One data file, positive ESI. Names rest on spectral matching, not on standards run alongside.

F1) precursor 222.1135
91.055 (10, C7H7+), 93.068 (6), 119.050 (40, C8H7O+), 119.087 (8), 120.051 (7), 131.087 (5, C10H11+ (C2H5NO3 lost)), 132.056 (4), 132.083 (6), 147.044 (100, C9H7O2+ (C3H9NO lost)), 147.082 (4, C10H11O+ (C2H5NO2 lost)), 148.047 (7), 149.059 (5), 161.101 (6), 177.055 (12, C10H9O3+ (C2H7N lost)), 178.060 (18), 204.106 (4), 205.052 (11), 206.058 (59)
ID: The ion is C12H16NO3+. Estimated probability 0.95. tR 156 s.

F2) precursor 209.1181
79.055 (28, C6H7+), 91.055 (36, C7H7+), 93.070 (31, C7H9+), 95.087 (21), 105.070 (100, C8H9+), 107.086 (35, C8H11+), 115.054 (20, C9H7+ (C3H10O3 lost)), 117.070 (23, C9H9+ (C3H8O3 lost)), 121.065 (26, C8H9O+ (C4H8O2 lost)), 121.102 (21, C9H13+ (C3H4O3 lost)), 128.062 (17, C10H8+•), 129.071 (35, C10H9+ (C2H8O3 lost)), 130.078 (50, C10H10+•), 131.084 (27), 145.101 (34), 149.095 (34), 158.072 (19), 163.112 (30, C11H15O+ (CH2O2 lost))
ID: The ion is C12H17O3+. Estimated probability 1.00. tR 123 s.

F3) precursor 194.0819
94.066 (14, C6H8N+), 107.074 (13, C7H9N+•), 120.081 (30, C8H10N+ (C2H2O3 lost)), 122.061 (54, C7H8NO+ (C3H4O2 lost)), 123.067 (16), 124.076 (13, C7H10NO+ (C3H2O2 lost)), 130.066 (10, C9H8N+ (CH2O2 + H2O lost)), 131.073 (13), 133.052 (22, C8H7NO+•), 134.060 (9), 136.076 (10, C8H10NO+ (C2H2O2 lost)), 147.068 (15, C9H9NO+•), 148.076 (66, C9H10NO+ (CH2O2 lost)), 159.068 (17, C10H9NO+•), 160.076 (22), 176.071 (98, C10H10NO2+ (H2O lost)), 177.074 (9), 194.082 (100, C10H12NO3+ (precursor))
ID: The ion is C10H12NO3+. Estimated probability 1.00. tR 16 s.

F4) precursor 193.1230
91.055 (44, C7H7+), 93.070 (11, C7H9+), 105.046 (11), 105.070 (100, C8H9+ (C4H8O2 lost)), 107.086 (32, C8H11+ (C4H6O2 lost)), 109.066 (12, C7H9O+ (C5H8O lost)), 117.070 (28, C9H9+ (C3H8O2 lost)), 119.086 (66, C9H11+ (C3H6O2 lost)), 120.091 (11), 123.117 (13, C9H15+ (C3H2O2 lost)), 131.086 (21, C10H11+ (C2H6O2 lost)), 132.094 (15, C10H12+•), 133.101 (32, C10H13+ (C2H4O2 lost)), 142.078 (12, C11H10+•), 145.065 (16, C10H9O+ (C2H8O lost)), 147.118 (78, C11H15+ (CH2O2 lost)), 148.122 (13), 160.090 (11)
ID: The ion is C12H17O2+. Estimated probability 1.00. tR 147 s.

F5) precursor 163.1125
79.056 (6), 91.055 (13, C7H7+ (C4H8O lost)), 93.072 (5), 95.049 (6, C6H7O+ (C5H8 lost)), 103.054 (6, C8H7+ (C3H8O lost)), 105.045 (15), 105.070 (33, C8H9+ (C3H6O lost)), 115.055 (8, C9H7+ (C2H8O lost)), 119.083 (6), 121.099 (5), 128.063 (7), 129.068 (18), 130.079 (15, C10H10+•), 133.065 (8, C9H9O+ (C2H6 lost)), 147.081 (100, C10H11O+ (CH4 lost)), 148.089 (52, C10H12O+•), 149.091 (8), 163.113 (26, C11H15O+ (precursor))
ID: The ion is C11H15O+. Estimated probability 1.00. tR 132 s.

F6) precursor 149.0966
77.041 (26), 79.056 (12), 91.055 (100, C7H7+ (C3H6O lost)), 93.070 (12, C7H9+ (C3H4O lost)), 95.051 (15), 103.053 (11), 105.045 (38), 105.071 (34, C8H9+ (C2H4O lost)), 107.049 (23, C7H7O+ (C3H6 lost)), 115.054 (54, C9H7+ (CH6O lost)), 116.062 (37, C9H8+•), 117.070 (10, C9H9+ (CH4O lost)), 119.061 (8), 121.065 (81, C8H9O+ (C2H4 lost)), 131.085 (10, C10H11+ (H2O lost)), 133.067 (20), 134.072 (21), 149.098 (17, C10H13O+ (precursor))
ID: The ion is C10H13O+. Estimated probability 1.00. tR 131 s.

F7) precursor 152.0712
65.040 (11, C5H5+ (C3H5NO2 lost)), 77.039 (5), 79.054 (7), 92.051 (56, C6H6N+ (C2H4O2 lost)), 93.035 (29, C6H5O+ (C2H5NO lost)), 93.058 (5), 109.053 (5), 110.061 (100, C6H8NO+ (C2H2O lost)), 111.061 (8), 136.076 (9)
ID: C8H9NO2, seen as [M+H]+. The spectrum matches Acetaminophen, CC(=O)Nc1ccc(O)cc1 (MSI level 2). The isomer 3-Acetamidophenol (CC(=O)Nc1cccc(O)c1) fits about as well. Compound class: Phenols. tR 88 s.

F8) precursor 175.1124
91.055 (56, C7H7+ (C5H8O lost)), 103.056 (14, C8H7+ (C4H8O lost)), 105.071 (89, C8H9+ (C4H6O lost)), 115.054 (20, C9H7+ (C3H8O lost)), 117.070 (53, C9H9+ (C3H6O lost)), 118.078 (12, C9H10+•), 119.085 (100, C9H11+ (C3H4O lost)), 120.089 (10), 121.066 (16, C8H9O+ (C4H6 lost)), 131.086 (12, C10H11+ (C2H4O lost)), 132.093 (15, C10H12+•), 133.102 (15, C10H13+ (C2H2O lost)), 141.070 (28, C11H9+ (CH6O lost)), 142.078 (41, C11H10+•), 145.066 (39, C10H9O+ (C2H6 lost)), 146.071 (11), 147.117 (59, C11H15+ (CO lost)), 160.090 (17, C11H12O+•)
ID: The ion is C12H15O+. Estimated probability 0.99. tR 148 s.

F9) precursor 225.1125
79.056 (23), 91.055 (31, C7H7+), 93.070 (15, C7H9+), 97.067 (12), 105.071 (21, C8H9+), 109.067 (22), 123.082 (29, C8H11O+), 125.060 (70, C7H9O2+), 135.045 (23, C8H7O2+ (C4H10O2 lost)), 135.080 (12, C9H11O+ (C3H6O3 lost)), 137.060 (40, C8H9O2+ (C4H8O2 lost)), 139.038 (12), 147.081 (13, C10H11O+ (C2H6O3 lost)), 151.039 (14, C8H7O3+ (C4H10O lost)), 153.056 (100, C8H9O3+ (C4H8O lost)), 165.092 (18, C10H13O2+ (C2H4O2 lost)), 167.072 (12, C9H11O3+ (C3H6O lost)), 180.103 (12)
ID: The ion is C12H17O4+. Estimated probability 0.98. tR 161 s.

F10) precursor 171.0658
65.042 (11), 66.046 (11), 67.054 (6, C5H7+), 82.043 (99), 83.049 (25, C5H7O+ (C3H4O3 lost)), 93.035 (24, C6H5O+ (C2H6O3 lost)), 94.042 (17, C6H6O+•), 95.052 (9), 97.066 (46, C6H9O+ (C2H2O3 lost)), 105.046 (6), 109.065 (9, C7H9O+ (CH2O3 lost)), 110.037 (57, C6H6O2+•), 111.044 (21, C6H7O2+ (C2H4O2 lost)), 112.054 (9), 121.028 (12, C7H5O2+ (CH6O2 lost)), 123.081 (11), 125.060 (100, C7H9O2+ (CH2O2 lost)), 126.063 (17)
ID: C8H11O4+; most likely C8H10O4 as [M+H]+. No structure assigned. Estimated probability 0.99. tR 150 s.
Ranked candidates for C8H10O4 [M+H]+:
- Penicillic acid, C=C(C)C(=O)C(=CC(=O)O)OC, p=0.47
- 5-hydroxy-4-methoxy-5-prop-1-en-2-ylfuran-2-one, C=C(C)C1(O)OC(=O)C=C1OC, p=0.08
- Aspersclerotiorone G, C=C(OC)C1(O)OC(=O)C=C1C, p=0.06
- 3-methoxy-6,6-dimethylpyran-2,5-dione, COC1=CC(=O)C(C)(C)OC1=O, p=0.05
- none of these, p=0.34

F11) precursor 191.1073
91.055 (42, C7H7+), 103.055 (24, C8H7+ (C4H8O2 lost)), 105.045 (29), 105.070 (100, C8H9+ (C4H6O2 lost)), 115.054 (40, C9H7+ (C3H8O2 lost)), 117.069 (19, C9H9+ (C3H6O2 lost)), 119.086 (29, C9H11+ (C3H4O2 lost)), 121.065 (26, C8H9O+ (C4H6O lost)), 128.062 (24), 129.070 (54, C10H9+ (C2H6O2 lost)), 130.077 (55), 131.085 (27, C10H11+ (C2H4O2 lost)), 145.102 (42, C11H13+ (CH2O2 lost)), 149.097 (32, C10H13O+ (C2H2O lost)), 157.065 (16, C11H9O+ (CH6O lost)), 158.072 (37), 163.112 (16, C11H15O+ (CO lost)), 173.098 (22)
ID: The ion is C12H15O2+. Estimated probability 1.00. tR 131 s.

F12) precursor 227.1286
79.056 (18), 91.055 (32, C7H7+), 93.071 (25, C7H9+), 105.071 (69, C8H9+), 107.085 (22, C8H11+), 109.066 (23, C7H9O+), 116.062 (14, C9H8+•), 121.066 (100, C8H9O+), 121.101 (46, C9H13+), 129.070 (20, C10H9+ (C2H10O4 lost)), 130.078 (17, C10H10+•), 131.086 (43, C10H11+ (C2H8O4 lost)), 133.065 (14, C9H9O+ (C3H10O3 lost)), 137.061 (32, C8H9O2+ (C4H10O2 lost)), 145.101 (34, C11H13+ (CH6O4 lost)), 149.097 (88, C10H13O+ (C2H6O3 lost)), 158.073 (17, C11H10O+•), 163.112 (36, C11H15O+ (CH2O2 + H2O lost))
ID: C12H19O4+; most likely C12H18O4 as [M+H]+. No structure assigned. Estimated probability 0.98. tR 133 s.
Ranked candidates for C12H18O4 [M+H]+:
- acremine A, CC(C)(O)C=CC1=CC(=O)C(C)(O)CC1O, p=0.10
- none of these, p=0.90

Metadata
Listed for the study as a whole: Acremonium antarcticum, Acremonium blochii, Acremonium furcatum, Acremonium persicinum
Instrument: impact HD
Study design: Fungal isolates from a culture collection were grown on a Cheerios-based medium and profiled by LC-MS/MS for molecular networking. The runs include many fungal isolates, medium-only Cheerios controls, blanks and pooled QC.
Preparation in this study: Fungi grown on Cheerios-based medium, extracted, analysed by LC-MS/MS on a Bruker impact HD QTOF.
Method: LC-MS/MS, Bruker impact HD
Medium: Cheerios-based medium
Study: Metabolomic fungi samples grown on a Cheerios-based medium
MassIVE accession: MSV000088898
